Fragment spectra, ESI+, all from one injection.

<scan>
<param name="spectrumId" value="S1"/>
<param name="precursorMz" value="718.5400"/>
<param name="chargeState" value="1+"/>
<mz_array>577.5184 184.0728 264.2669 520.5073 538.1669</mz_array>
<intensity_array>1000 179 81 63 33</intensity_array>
<ann>"C37H69O4+" "C5H15NO4P+" "" "C34H66NO2+" ""</ann>
</scan>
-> Composition C39H77NO8P+; not identified further. Observed at 6.9 min.

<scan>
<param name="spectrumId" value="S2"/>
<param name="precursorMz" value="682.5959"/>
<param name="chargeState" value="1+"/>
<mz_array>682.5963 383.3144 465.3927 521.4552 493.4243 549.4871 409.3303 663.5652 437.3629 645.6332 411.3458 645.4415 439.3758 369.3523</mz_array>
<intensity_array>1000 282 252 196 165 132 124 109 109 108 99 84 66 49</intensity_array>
<ann>"precursor" "C23H43O4+" "C29H53O4+" "C33H61O4+" "C31H57O4+" "C35H65O4+" "C25H45O4+" "" "C27H49O4+" "" "C25H47O4+" "" "C27H51O4+" "C27H45+"</ann>
</scan>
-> Lipid: TG 38:1 (C41H76O6, [M+NH4]+). Only the total of carbons and double bonds is known. Observed at 8.8 min.

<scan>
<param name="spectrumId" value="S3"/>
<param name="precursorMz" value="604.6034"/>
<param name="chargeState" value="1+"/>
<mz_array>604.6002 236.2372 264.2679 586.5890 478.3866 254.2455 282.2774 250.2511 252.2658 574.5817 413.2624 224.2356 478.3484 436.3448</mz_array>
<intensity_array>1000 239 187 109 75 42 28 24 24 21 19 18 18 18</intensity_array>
<ann>"precursor" "C16H30N+" "C18H34N+" "C40H76NO+ (loss of H2O)" "" "" "C18H36NO+" "" "" "" "" "" "" ""</ann>
</scan>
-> Level 4: C40H78NO2+. Observed at 8.6 min.

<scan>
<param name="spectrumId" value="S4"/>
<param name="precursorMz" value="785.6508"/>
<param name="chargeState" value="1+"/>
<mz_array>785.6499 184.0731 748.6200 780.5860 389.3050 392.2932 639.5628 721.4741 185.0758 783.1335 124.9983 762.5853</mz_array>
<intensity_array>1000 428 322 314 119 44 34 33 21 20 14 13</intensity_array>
<ann>"precursor" "C5H15NO4P+" "C45H85N2O4P+•" "" "C25H41O3+" "" "" "" "" "" "" ""</ann>
</scan>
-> Fragments are those of a sphingomyelin. Mass fits SM 40:2;O2, C45H89N2O6P, as [M+H]+. Sum composition; the individual chains are not resolved. Observed at 7.8 min.

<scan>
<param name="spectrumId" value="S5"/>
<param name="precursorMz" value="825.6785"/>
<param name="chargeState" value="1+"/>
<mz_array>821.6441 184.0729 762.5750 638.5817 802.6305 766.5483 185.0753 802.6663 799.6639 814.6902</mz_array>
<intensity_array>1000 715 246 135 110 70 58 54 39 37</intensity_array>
<ann>"" "C5H15NO4P+" "" "" "" "" "" "" "" ""</ann>
</scan>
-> Precursor ion composition C48H94N2O6P+; no structure assigned. Observed at 7.7 min.

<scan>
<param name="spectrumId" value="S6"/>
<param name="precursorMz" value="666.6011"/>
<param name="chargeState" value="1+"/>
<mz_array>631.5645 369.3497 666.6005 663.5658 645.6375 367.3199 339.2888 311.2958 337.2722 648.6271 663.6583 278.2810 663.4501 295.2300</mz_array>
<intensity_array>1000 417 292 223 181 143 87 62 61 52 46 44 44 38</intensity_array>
<ann>"C41H75O4+ (loss of H2O + NH3)" "" "precursor" "" "" "C23H43O3+" "C21H39O3+" "C20H39O2+" "C21H37O3+" "" "" "" "" ""</ann>
</scan>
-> Ion C41H80NO5+, likely [M+NH4]+ of C41H76O5; structure open. Class: Glycerolipids. Observed at 8.6 min.

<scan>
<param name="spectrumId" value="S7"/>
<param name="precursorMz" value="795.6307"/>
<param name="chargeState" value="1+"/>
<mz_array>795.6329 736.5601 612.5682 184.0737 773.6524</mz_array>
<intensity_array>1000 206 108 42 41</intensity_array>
<ann>"precursor" "C41H80NNaO6P+ (loss of C3H9N)" "" "" ""</ann>
</scan>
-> Ion C44H89N2NaO6P+, likely [M+Na]+ of C44H89N2O6P; structure open. Class: Sphingolipids. Observed at 7.6 min.

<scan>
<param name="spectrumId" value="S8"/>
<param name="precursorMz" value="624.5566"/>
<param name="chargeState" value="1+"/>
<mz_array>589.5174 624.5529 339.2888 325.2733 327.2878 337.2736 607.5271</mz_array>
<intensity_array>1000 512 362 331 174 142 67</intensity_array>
<ann>"C38H69O4+ (loss of H2O + NH3)" "precursor" "C21H39O3+" "C20H37O3+" "C20H39O3+" "C21H37O3+" "C38H71O5+ (loss of NH3)"</ann>
</scan>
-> DG 35:2, C38H70O5, [M+NH4]+; diacylglycerol by its class-specific fragments. Observed at 7.8 min.

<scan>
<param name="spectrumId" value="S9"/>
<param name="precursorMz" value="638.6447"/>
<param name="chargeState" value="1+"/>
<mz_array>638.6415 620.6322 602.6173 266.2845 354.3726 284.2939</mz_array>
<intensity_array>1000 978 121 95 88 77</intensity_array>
<ann>"precursor" "C41H82NO2+ (loss of H2O)" "" "C18H36N+" "C23H48NO+" "C18H38NO+"</ann>
</scan>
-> Composition C41H84NO3+; not identified further. Class: Sphingolipids. Observed at 8.9 min.

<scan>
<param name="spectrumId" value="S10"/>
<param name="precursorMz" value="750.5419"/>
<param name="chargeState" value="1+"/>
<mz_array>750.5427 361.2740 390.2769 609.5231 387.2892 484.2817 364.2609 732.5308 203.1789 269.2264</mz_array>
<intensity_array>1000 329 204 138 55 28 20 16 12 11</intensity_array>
<ann>"precursor" "C23H37O3+" "" "" "C25H39O3+" "C25H43NO6P+" "C18H39NO4P+" "C43H75NO6P+ (loss of H2O)" "" ""</ann>
</scan>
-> Ion C43H77NO7P+, likely [M+H]+ of C43H76NO7P; structure open. Class: Glycerophospholipids. Observed at 6.9 min.

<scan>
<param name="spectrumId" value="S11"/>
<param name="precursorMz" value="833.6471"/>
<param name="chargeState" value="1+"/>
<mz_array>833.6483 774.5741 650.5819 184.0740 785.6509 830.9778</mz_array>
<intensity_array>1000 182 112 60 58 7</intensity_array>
<ann>"precursor" "C44H82NNaO6P+ (loss of C3H9N)" "" "" "" ""</ann>
</scan>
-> [M+Na]+ of SM 42:3;O2, C47H91N2O6P. Observed at 7.4 min.

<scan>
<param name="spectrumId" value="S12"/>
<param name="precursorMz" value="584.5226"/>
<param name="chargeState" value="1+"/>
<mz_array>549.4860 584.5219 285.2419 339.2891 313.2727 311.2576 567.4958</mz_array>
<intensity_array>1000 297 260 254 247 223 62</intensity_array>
<ann>"C35H65O4+ (loss of H2O + NH3)" "precursor" "C17H33O3+" "C21H39O3+" "C19H37O3+" "C19H35O3+" "C35H67O5+ (loss of NH3)"</ann>
</scan>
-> diacylglycerol; DG 32:1; C35H66O5; [M+NH4]+. Only the total of carbons and double bonds is known. Observed at 7.5 min.

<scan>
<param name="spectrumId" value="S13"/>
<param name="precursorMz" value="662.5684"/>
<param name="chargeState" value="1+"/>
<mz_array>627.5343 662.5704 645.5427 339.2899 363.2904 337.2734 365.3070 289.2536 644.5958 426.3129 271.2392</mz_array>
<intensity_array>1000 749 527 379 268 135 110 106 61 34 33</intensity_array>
<ann>"C41H71O4+ (loss of H2O + NH3)" "precursor" "C41H73O5+ (loss of NH3)" "C21H39O3+" "C23H39O3+" "C21H37O3+" "C23H41O3+" "C20H33O+" "" "" ""</ann>
</scan>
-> Fragments are those of a diacylglycerol. Mass fits DG 38:4, C41H72O5, as [M+NH4]+. Observed at 7.9 min.

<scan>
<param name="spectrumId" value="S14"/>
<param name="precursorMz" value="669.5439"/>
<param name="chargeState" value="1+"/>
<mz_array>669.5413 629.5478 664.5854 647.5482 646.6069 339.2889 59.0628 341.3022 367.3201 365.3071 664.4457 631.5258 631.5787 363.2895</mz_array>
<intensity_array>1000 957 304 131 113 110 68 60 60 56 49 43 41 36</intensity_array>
<ann>"precursor" "" "" "" "" "" "" "" "" "C23H41O3+" "" "" "" ""</ann>
</scan>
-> Ion formula probably C41H74NaO5+. Observed at 8.3 min.

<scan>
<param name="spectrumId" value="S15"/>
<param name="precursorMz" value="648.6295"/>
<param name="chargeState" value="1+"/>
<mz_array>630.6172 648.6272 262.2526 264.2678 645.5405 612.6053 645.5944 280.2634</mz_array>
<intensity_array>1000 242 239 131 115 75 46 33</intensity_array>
<ann>"C42H80NO2+ (loss of H2O)" "precursor" "C18H32N+" "C18H34N+" "" "C42H78NO+ (loss of 2 H2O)" "" ""</ann>
</scan>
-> Ion C42H82NO3+, likely [M+H]+ of C42H81NO3; structure open. Class: Sphingolipids. Observed at 8.6 min.

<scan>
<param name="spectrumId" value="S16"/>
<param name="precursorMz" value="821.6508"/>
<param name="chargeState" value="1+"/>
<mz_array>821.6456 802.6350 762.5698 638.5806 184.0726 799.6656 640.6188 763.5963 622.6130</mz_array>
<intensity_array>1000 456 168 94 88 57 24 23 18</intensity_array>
<ann>"precursor" "" "" "" "" "" "" "C44H85NaO6P+ (loss of C2H6N2)" "C40H80NO3+"</ann>
</scan>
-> [M+Na]+ of SM 41:2;O2, C46H91N2O6P. Observed at 7.7 min.

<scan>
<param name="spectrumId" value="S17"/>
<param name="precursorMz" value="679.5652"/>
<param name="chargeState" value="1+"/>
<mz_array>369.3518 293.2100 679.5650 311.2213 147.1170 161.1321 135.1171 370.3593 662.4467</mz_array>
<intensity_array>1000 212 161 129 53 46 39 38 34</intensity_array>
<ann>"C27H45+" "C18H29O3+" "precursor" "C18H31O4+" "C11H15+" "C12H17+" "" "" ""</ann>
</scan>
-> Composition C45H75O4+; not identified further. Observed at 8.8 min.

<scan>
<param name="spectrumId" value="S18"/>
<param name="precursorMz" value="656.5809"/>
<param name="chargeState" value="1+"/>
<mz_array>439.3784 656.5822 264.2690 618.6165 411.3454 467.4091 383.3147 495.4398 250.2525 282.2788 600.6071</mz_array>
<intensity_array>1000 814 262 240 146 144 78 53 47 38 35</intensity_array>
<ann>"C27H51O4+" "precursor" "C18H34N+" "" "C25H47O4+" "C29H55O4+" "C23H43O4+" "C31H59O4+" "C17H32N+" "" ""</ann>
</scan>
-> Composition C39H78NO6+; not identified further. Observed at 8.8 min.

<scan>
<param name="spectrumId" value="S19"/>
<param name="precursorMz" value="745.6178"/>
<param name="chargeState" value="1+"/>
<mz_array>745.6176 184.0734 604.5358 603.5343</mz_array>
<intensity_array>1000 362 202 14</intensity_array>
<ann>"precursor" "C5H15NO4P+" "" ""</ann>
</scan>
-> Level 3: SM 37:1;O2 | C42H85N2O6P | [M+H]+. Observed at 6.9 min.

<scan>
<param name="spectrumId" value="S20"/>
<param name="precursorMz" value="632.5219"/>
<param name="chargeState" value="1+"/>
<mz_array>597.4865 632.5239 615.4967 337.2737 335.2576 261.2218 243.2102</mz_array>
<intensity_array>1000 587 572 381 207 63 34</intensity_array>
<ann>"C39H65O4+ (loss of H2O + NH3)" "precursor" "C39H67O5+ (loss of NH3)" "C21H37O3+" "C21H35O3+" "C18H29O+" ""</ann>
</scan>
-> Fragments are those of a diacylglycerol. Mass fits DG 18:2_18:3, C39H66O5, as [M+NH4]+. Observed at 7.0 min.

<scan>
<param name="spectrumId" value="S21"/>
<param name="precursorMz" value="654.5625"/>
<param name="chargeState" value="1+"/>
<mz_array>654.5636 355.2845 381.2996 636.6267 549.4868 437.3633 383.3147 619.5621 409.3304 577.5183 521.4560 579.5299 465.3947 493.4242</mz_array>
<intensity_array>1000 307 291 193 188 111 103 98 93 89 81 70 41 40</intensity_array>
<ann>"precursor" "C21H39O4+" "C23H41O4+" "" "C35H65O4+" "C27H49O4+" "C23H43O4+" "" "C25H45O4+" "C37H69O4+ (loss of C2H7NO2)" "C33H61O4+" "" "C29H53O4+" "C31H57O4+"</ann>
</scan>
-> Lipid: TG 36:1 (C39H72O6, [M+NH4]+). Observed at 8.5 min.

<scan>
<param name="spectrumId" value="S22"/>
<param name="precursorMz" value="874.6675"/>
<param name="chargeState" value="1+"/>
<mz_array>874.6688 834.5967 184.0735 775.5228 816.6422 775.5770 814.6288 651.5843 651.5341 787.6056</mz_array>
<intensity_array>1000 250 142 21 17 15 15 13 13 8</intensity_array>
<ann>"precursor" "" "C5H15NO4P+" "" "" "C50H80O4P+ (loss of C2H13NO3)" "" "C41H80O3P+" "" ""</ann>
</scan>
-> [M+H]+ of PC O-44:7, C52H92NO7P (rule-based lipid annotation). Observed at 7.7 min.

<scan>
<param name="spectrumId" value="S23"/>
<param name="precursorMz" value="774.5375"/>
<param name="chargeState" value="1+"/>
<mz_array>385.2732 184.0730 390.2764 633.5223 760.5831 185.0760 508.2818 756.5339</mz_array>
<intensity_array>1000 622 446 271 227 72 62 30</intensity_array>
<ann>"" "C5H15NO4P+" "C20H41NO4P+" "" "" "" "C27H43NO6P+" ""</ann>
</scan>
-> Composition C45H77NO7P+; not identified further. Observed at 6.8 min.

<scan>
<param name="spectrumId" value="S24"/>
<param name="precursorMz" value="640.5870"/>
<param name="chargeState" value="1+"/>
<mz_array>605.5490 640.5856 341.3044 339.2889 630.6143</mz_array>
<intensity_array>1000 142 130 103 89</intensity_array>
<ann>"C39H73O4+ (loss of H2O + NH3)" "precursor" "C21H41O3+" "C21H39O3+" ""</ann>
</scan>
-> Ion C39H78NO5+, likely [M+NH4]+ of C39H74O5; structure open. Observed at 8.6 min.

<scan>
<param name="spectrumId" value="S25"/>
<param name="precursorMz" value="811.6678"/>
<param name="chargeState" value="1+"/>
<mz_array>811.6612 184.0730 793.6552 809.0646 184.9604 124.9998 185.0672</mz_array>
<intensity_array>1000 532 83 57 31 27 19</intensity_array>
<ann>"precursor" "C5H15NO4P+" "C47H90N2O5P+ (loss of H2O)" "" "" "C2H6O4P+" ""</ann>
</scan>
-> Lipid: SM 42:3;O2 (C47H91N2O6P, [M+H]+). Observed at 7.4 min.

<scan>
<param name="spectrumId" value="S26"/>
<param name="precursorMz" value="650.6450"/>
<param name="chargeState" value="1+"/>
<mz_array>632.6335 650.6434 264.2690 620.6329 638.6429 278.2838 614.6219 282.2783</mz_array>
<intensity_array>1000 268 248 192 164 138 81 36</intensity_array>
<ann>"C42H82NO2+ (loss of H2O)" "precursor" "C18H34N+" "C41H82NO2+ (loss of CH2O)" "" "C19H36N+" "C42H80NO+ (loss of 2 H2O)" ""</ann>
</scan>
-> Composition C42H84NO3+; not identified further. Observed at 8.9 min.

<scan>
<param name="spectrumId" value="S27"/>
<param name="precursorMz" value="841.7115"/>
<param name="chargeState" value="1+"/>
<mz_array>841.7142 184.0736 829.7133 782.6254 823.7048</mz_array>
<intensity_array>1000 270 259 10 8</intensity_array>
<ann>"precursor" "C5H15NO4P+" "" "" ""</ann>
</scan>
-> Level 3: SM 44:2;O2 | C49H97N2O6P | [M+H]+. Observed at 8.5 min.

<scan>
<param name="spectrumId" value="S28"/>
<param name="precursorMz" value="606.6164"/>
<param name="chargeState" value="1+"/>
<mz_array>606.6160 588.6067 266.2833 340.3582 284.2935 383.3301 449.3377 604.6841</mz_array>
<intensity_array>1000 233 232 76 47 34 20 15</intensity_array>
<ann>"precursor" "C40H78NO+ (loss of H2O)" "C18H36N+" "C22H46NO+" "C18H38NO+" "" "" ""</ann>
</scan>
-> Composition C40H80NO2+; not identified further. Observed at 8.7 min.

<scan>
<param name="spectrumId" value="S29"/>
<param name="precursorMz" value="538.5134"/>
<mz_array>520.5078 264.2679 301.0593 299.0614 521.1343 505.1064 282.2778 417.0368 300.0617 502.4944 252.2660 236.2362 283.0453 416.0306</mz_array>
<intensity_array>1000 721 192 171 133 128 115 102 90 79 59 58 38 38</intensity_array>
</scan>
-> Unknown. Observed at 6.9 min.

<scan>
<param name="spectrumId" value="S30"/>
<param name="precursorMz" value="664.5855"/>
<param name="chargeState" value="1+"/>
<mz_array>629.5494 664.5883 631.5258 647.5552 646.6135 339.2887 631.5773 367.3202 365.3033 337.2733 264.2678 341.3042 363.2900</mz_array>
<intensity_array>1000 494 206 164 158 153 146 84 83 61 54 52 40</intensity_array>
<ann>"C41H73O4+ (loss of H2O + NH3)" "precursor" "" "" "" "C21H39O3+" "" "C23H43O3+" "C23H41O3+" "C21H37O3+" "C18H34N+" "C21H41O3+" "C23H39O3+"</ann>
</scan>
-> Ion C41H78NO5+, likely [M+NH4]+ of C41H74O5; structure open. Observed at 8.3 min.

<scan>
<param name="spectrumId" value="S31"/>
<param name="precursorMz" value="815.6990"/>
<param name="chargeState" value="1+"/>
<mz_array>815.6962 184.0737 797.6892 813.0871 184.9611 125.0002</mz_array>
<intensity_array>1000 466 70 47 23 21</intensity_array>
<ann>"precursor" "C5H15NO4P+" "C47H94N2O5P+ (loss of H2O)" "" "" "C2H6O4P+"</ann>
</scan>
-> Level 3: SM 42:1;O2 | C47H95N2O6P | [M+H]+. Observed at 8.4 min.

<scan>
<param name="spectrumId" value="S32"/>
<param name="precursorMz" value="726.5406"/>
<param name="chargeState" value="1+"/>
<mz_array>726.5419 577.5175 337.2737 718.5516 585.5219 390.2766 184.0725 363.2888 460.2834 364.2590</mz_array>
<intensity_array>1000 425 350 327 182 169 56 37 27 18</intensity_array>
<ann>"precursor" "C37H69O4+" "C21H37O3+" "" "C39H69O3+" "C20H41NO4P+" "C5H15NO4P+" "C23H39O3+" "C23H43NO6P+" "C18H39NO4P+"</ann>
</scan>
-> Composition C41H77NO7P+; not identified further. Observed at 6.9 min.

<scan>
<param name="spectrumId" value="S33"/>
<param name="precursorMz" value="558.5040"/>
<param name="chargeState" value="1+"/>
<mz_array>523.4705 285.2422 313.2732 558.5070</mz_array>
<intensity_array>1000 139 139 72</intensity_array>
<ann>"C33H63O4+ (loss of H2O + NH3)" "C17H33O3+" "C19H37O3+" "precursor"</ann>
</scan>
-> Ion formula probably C33H68NO5+. Observed at 7.5 min.

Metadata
Run details: run type: pooled QC
Project: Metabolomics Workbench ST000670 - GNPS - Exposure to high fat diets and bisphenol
